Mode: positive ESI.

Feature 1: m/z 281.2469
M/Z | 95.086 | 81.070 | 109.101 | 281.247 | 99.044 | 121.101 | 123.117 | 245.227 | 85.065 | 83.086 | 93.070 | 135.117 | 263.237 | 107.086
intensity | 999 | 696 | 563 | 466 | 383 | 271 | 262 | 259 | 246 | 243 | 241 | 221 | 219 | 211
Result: Fragments: 95.086 C7H11+, 81.070 C6H9+. Ion formula C18H33O2+; adduct and structure open. Likely class: Fatty Acyls. Confidence 1.00. Elutes at 573 s.

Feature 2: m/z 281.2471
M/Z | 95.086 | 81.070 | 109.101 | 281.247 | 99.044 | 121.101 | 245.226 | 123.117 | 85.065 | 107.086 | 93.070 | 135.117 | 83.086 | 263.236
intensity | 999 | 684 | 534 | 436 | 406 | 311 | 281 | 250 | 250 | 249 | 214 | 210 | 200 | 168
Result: Ion formula C18H33O2+; adduct and structure open. Likely class: Fatty Acyls. Confidence 1.00. Elutes at 562 s.

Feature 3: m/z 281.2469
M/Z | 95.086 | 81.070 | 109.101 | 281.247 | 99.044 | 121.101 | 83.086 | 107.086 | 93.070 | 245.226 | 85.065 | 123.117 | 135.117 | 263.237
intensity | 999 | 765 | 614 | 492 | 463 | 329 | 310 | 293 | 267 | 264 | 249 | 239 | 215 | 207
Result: Ion formula C18H33O2+; adduct and structure open. Likely class: Fatty Acyls. Confidence 1.00. Elutes at 568 s.

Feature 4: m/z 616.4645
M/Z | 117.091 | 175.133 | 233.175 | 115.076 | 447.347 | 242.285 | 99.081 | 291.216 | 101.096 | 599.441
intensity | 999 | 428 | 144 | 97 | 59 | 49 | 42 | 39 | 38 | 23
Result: [M+NH4]+ of C30H62O11: PPG (10), CC(O)COC(C)COC(C)COC(C)COC(C)COC(C)COC(C)COC(C)COC(C)COC(C)CO, or an isomer much like it. Likely class: Organooxygen compounds. Confidence 0.95. Elutes at 583 s.
Ranked candidates for C30H62O11 [M+NH4]+: PPG (10), CC(O)COC(C)COC(C)COC(C)COC(C)COC(C)COC(C)COC(C)COC(C)COC(C)CO 0.48 | CC(O)COC(C)COC(C)COC(C)COC(C)COCC(C)OCC(C)OCC(C)OCC(C)OCC(C)O 0.10 | something else 0.42

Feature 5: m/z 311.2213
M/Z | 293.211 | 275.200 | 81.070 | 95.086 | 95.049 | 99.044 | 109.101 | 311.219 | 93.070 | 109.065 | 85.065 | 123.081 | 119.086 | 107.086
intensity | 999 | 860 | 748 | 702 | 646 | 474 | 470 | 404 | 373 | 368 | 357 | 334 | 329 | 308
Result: Ion formula C18H31O4+; adduct and structure open. Confidence 0.99. Elutes at 582 s.

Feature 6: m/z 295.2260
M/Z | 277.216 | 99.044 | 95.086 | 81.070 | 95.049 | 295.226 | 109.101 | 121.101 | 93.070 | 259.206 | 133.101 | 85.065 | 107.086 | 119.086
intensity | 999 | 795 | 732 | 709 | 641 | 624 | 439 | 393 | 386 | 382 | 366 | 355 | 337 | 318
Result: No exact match. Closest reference: 1-methyl-4-(6-methylhept-5-en-2-yl)-2,3-dioxabicyclo[2.2.2]oct-5-ene, CC(C)=CCCC(C)C12C=CC(C)(CC1)OO2 ([M+H]+ 237.1849), shifted by +58.0419 (+C3H6O). Ion C18H31O3+, neutral C18H30O3. Treat the relationship as a lead only. Elutes at 565 s.

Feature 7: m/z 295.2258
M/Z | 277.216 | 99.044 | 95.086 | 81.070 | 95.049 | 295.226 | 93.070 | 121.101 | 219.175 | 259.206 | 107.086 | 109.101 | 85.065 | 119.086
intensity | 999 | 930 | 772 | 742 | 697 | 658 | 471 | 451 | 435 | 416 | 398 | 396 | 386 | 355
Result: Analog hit: 1-methyl-4-(6-methylhept-5-en-2-yl)-2,3-dioxabicyclo[2.2.2]oct-5-ene | CC(C)=CCCC(C)C12C=CC(C)(CC1)OO2 | [M+H]+ | delta +58.0419 | +C3H6O. Formula C18H30O3, [M+H]+. The link is tentative. Elutes at 582 s.

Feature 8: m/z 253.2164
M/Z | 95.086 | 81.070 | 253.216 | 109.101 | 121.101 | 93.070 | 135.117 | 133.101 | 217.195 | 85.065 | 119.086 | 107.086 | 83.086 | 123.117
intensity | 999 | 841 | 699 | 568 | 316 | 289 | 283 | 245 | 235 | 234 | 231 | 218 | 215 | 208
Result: Fragments: 95.086 C7H11+, 81.070 C6H9+. Ion formula C16H29O2+; adduct and structure open. Confidence 1.00. Elutes at 591 s.

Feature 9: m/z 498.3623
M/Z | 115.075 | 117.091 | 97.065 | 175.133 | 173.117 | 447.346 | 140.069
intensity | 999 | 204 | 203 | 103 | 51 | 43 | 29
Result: Likely formula C24H48O9 ([M+NH4]+, ion C24H52NO9+). Confidence 0.92. Elutes at 557 s.

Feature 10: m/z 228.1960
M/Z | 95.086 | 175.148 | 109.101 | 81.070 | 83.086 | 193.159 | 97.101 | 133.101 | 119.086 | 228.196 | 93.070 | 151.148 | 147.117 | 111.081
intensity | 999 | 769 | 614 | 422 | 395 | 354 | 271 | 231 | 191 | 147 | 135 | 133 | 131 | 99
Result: Ion formula C13H26NO2+; adduct and structure open. Likely class: Fatty Acyls. Confidence 1.00. Elutes at 586 s.

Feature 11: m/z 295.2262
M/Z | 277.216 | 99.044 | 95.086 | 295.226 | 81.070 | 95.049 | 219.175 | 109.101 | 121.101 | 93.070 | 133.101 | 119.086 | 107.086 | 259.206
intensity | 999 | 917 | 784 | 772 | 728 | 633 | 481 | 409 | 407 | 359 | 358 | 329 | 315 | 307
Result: Peaks explained: 277.216 C18H29O2+, 99.044 C5H7O2+, 95.086 C7H11+, 81.070 C6H9+. Ion formula C18H31O3+; adduct and structure open. Confidence 1.00. Elutes at 593 s.

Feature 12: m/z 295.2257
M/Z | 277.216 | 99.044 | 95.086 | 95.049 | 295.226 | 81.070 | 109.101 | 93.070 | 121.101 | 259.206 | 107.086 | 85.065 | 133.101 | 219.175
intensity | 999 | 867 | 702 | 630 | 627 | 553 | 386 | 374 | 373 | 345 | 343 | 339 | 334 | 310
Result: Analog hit: FA 18:2;O3 | [M+H-H2O]+ | delta -15.9949 | -O. Ion formula C18H31O3+. The formula is firmer than the structure. Elutes at 571 s.

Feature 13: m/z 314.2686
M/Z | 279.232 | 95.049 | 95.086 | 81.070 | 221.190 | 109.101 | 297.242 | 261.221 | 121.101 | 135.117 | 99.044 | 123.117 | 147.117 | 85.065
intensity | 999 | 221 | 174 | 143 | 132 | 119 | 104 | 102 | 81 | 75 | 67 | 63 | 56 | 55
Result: Fragment formulas: 279.232 C18H31O2+, 221.190 C15H25O+, 109.101 C8H13+, 95.086 C7H11+, 95.049 C6H7O+, 81.070 C6H9+. Likely formula C18H32O3 ([M+NH4]+, ion C18H36NO3+). Confidence 0.98. Elutes at 587 s.
Ranked candidates for C18H32O3 [M+NH4]+: CCCCCCCCCCC(=O)CCC(=O)CCC(C)=O (in silico) 0.04 | octadecane-3,6,9-trione, CCCCCCCCCC(=O)CCC(=O)CCC(=O)CC 0.03 | 15,15-dimethylhexadecane-2,5,13-trione, CC(=O)CCC(=O)CCCCCCCC(=O)CC(C)(C)C 0.03 | something else 0.90

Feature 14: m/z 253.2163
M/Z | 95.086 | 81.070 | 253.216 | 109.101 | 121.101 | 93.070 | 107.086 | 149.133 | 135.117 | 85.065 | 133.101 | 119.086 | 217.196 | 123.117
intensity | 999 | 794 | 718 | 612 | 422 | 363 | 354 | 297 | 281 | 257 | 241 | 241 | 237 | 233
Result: Ion formula C16H29O2+; adduct and structure open. Confidence 1.00. Elutes at 584 s.

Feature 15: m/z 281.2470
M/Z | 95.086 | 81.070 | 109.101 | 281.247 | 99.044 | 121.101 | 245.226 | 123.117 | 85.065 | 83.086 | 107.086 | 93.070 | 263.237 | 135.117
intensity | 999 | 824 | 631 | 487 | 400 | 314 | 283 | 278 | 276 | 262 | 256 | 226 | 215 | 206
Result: Peaks explained: 95.086 C7H11+, 81.070 C6H9+. Ion formula C18H33O2+; adduct and structure open. Likely class: Fatty Acyls. Confidence 1.00. Elutes at 600 s.

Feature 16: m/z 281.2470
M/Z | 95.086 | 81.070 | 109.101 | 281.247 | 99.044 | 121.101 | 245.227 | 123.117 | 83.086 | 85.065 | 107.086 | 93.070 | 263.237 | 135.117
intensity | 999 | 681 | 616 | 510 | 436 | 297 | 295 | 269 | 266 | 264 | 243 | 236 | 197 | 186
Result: Ion formula C18H33O2+; adduct and structure open. Likely class: Fatty Acyls. Confidence 1.00. Elutes at 585 s.

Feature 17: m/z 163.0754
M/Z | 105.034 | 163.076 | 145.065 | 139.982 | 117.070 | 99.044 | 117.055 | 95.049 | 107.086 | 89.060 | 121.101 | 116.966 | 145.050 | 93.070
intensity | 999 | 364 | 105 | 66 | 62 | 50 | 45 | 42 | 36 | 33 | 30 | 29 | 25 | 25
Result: Ion formula C10H11O2+; adduct and structure open. Possibly formed in the source. Confidence 1.00. Elutes at 558 s.

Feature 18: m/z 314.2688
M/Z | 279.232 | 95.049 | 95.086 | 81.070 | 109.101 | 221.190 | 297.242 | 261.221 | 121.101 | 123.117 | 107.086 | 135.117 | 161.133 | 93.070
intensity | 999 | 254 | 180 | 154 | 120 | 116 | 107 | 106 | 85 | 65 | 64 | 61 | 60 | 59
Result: Likely formula C18H32O3 ([M+NH4]+, ion C18H36NO3+). Confidence 0.98. Elutes at 593 s.
Ranked candidates for C18H32O3 [M+NH4]+: CCCCCCCCCCC(=O)CCC(=O)CCC(C)=O (in silico) 0.04 | octadecane-3,6,9-trione, CCCCCCCCCC(=O)CCC(=O)CCC(=O)CC 0.03 | 15,15-dimethylhexadecane-2,5,13-trione, CC(=O)CCC(=O)CCCCCCCC(=O)CC(C)(C)C 0.03 | something else 0.90

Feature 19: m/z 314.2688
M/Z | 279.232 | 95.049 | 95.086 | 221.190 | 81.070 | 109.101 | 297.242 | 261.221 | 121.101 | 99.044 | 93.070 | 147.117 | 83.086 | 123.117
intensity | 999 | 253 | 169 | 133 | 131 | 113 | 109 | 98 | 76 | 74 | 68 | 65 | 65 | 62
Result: Likely formula C18H32O3 ([M+NH4]+, ion C18H36NO3+). Confidence 0.98. Elutes at 575 s.
Ranked candidates for C18H32O3 [M+NH4]+: CCCCCCCCCCC(=O)CCC(=O)CCC(C)=O (in silico) 0.04 | octadecane-3,6,9-trione, CCCCCCCCCC(=O)CCC(=O)CCC(=O)CC 0.03 | 15,15-dimethylhexadecane-2,5,13-trione, CC(=O)CCC(=O)CCCCCCCC(=O)CC(C)(C)C 0.03 | something else 0.90

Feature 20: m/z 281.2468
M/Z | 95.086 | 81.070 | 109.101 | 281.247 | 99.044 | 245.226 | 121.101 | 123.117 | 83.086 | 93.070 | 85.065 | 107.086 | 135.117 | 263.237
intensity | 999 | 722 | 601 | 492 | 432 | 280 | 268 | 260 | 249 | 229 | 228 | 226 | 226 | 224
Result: Assigned ions: 245.226 C18H29+, 121.101 C9H13+, 109.101 C8H13+, 99.044 C5H7O2+, 95.086 C7H11+, 81.070 C6H9+. Ion formula C18H33O2+; adduct and structure open. Likely class: Fatty Acyls. Confidence 1.00. Elutes at 579 s.

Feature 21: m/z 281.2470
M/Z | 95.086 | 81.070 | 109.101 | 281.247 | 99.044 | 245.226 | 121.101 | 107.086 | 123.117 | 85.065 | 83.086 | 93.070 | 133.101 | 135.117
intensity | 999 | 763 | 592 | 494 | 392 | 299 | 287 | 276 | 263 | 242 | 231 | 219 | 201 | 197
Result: Ion formula C18H33O2+; adduct and structure open. Likely class: Fatty Acyls. Confidence 1.00. Elutes at 591 s.

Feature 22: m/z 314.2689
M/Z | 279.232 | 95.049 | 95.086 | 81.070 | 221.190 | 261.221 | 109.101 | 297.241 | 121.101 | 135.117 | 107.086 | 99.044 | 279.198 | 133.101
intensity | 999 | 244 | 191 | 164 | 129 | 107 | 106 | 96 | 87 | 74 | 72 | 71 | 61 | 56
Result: Fragment formulas: 279.232 C18H31O2+, 95.049 C6H7O+. Likely formula C18H32O3 ([M+NH4]+, ion C18H36NO3+). Confidence 0.98. Elutes at 581 s.
Ranked candidates for C18H32O3 [M+NH4]+: CCCCCCCCCCC(=O)CCC(=O)CCC(C)=O (in silico) 0.04 | octadecane-3,6,9-trione, CCCCCCCCCC(=O)CCC(=O)CCC(=O)CC 0.03 | 15,15-dimethylhexadecane-2,5,13-trione, CC(=O)CCC(=O)CCCCCCCC(=O)CC(C)(C)C 0.03 | something else 0.90

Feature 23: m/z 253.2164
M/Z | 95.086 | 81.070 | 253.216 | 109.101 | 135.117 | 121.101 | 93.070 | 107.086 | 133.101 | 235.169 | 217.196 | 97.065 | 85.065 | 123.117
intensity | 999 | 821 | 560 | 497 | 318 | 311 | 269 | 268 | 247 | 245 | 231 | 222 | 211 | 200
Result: Ion formula C16H29O2+; adduct and structure open. Confidence 1.00. Elutes at 571 s.

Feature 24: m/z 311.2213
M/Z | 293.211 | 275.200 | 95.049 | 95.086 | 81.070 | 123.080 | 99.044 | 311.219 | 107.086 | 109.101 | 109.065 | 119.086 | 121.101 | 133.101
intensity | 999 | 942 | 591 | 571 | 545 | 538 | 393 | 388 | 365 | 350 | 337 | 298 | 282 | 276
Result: Ion formula C18H31O4+; adduct and structure open. Confidence 0.99. Elutes at 565 s.

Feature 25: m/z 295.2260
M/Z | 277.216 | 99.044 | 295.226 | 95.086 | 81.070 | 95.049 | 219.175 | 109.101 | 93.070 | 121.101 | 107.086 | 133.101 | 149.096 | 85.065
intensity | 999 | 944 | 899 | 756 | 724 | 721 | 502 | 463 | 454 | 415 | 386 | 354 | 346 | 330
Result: Ion formula C18H31O3+; adduct and structure open. Confidence 0.99. Elutes at 599 s.

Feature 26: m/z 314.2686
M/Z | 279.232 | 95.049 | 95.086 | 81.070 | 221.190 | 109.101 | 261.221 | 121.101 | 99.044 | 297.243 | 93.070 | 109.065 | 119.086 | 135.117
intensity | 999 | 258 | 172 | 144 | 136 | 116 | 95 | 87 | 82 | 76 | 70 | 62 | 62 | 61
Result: Likely formula C18H32O3 ([M+NH4]+, ion C18H36NO3+). Confidence 0.97. Elutes at 560 s.
Ranked candidates for C18H32O3 [M+NH4]+: CCCCCCCCCCC(=O)CCC(=O)CCC(C)=O (in silico) 0.04 | octadecane-3,6,9-trione, CCCCCCCCCC(=O)CCC(=O)CCC(=O)CC 0.03 | 15,15-dimethylhexadecane-2,5,13-trione, CC(=O)CCC(=O)CCCCCCCC(=O)CC(C)(C)C 0.03 | something else 0.90

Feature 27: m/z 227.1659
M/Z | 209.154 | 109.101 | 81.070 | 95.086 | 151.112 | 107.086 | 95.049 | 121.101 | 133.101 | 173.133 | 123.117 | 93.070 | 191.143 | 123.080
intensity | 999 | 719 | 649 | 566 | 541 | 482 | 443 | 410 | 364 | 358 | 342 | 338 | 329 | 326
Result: Peaks explained: 209.154 C13H21O2+, 109.101 C8H13+, 81.070 C6H9+. Ion formula C13H23O3+; adduct and structure open. Confidence 0.97. Elutes at 571 s.

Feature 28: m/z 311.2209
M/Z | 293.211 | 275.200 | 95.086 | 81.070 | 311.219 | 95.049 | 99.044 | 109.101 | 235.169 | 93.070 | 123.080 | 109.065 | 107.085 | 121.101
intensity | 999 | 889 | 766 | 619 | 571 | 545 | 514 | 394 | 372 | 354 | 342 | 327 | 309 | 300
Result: Ion formula C18H31O4+; adduct and structure open. Confidence 0.99. Elutes at 576 s.

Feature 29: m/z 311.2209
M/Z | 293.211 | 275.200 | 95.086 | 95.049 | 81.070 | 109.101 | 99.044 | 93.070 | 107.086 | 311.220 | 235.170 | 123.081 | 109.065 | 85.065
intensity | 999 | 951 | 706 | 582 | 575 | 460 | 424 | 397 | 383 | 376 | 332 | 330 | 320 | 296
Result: Peaks explained: 293.211 C18H29O3+, 275.200 C18H27O2+, 95.086 C7H11+, 95.049 C6H7O+. Ion formula C18H31O4+; adduct and structure open. Confidence 0.99. Elutes at 559 s.

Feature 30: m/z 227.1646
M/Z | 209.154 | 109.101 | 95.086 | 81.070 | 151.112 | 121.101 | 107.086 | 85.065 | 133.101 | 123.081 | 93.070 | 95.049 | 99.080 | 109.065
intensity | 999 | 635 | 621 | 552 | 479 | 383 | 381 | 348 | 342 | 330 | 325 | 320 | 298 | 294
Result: Ion formula C13H23O3+; adduct and structure open. Confidence 1.00. Elutes at 558 s.

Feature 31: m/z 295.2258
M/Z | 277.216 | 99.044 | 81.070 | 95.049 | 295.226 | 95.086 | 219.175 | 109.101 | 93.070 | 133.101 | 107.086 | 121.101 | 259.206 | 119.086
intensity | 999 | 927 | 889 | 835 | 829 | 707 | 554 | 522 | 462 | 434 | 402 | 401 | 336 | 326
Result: Peaks explained: 277.216 C18H29O2+, 219.175 C15H23O+, 99.044 C5H7O2+, 95.086 C7H11+, 95.049 C6H7O+, 81.070 C6H9+. Ion formula C18H31O3+; adduct and structure open. Confidence 1.00. Elutes at 605 s.

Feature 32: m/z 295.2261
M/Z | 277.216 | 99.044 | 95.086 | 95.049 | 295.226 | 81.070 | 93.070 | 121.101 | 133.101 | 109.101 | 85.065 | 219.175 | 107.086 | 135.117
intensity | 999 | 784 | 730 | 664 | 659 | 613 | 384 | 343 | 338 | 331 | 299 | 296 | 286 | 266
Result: Ion formula C18H31O3+; adduct and structure open. Confidence 1.00. Elutes at 576 s.

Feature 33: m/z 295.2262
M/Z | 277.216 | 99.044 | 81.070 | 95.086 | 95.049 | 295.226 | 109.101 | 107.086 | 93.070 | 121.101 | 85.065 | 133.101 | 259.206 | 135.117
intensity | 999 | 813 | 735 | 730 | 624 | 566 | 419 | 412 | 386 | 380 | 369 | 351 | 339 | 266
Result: Fragments: 277.216 C18H29O2+, 81.070 C6H9+. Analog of 1-methyl-4-(6-methylhept-5-en-2-yl)-2,3-dioxabicyclo[2.2.2]oct-5-ene (CC(C)=CCCC(C)C12C=CC(C)(CC1)OO2); mass difference +58.0419, +C3H6O. That gives C18H30O3 ([M+H]+). The scaffold is a hypothesis. Elutes at 558 s.

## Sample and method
Sample: blank injection
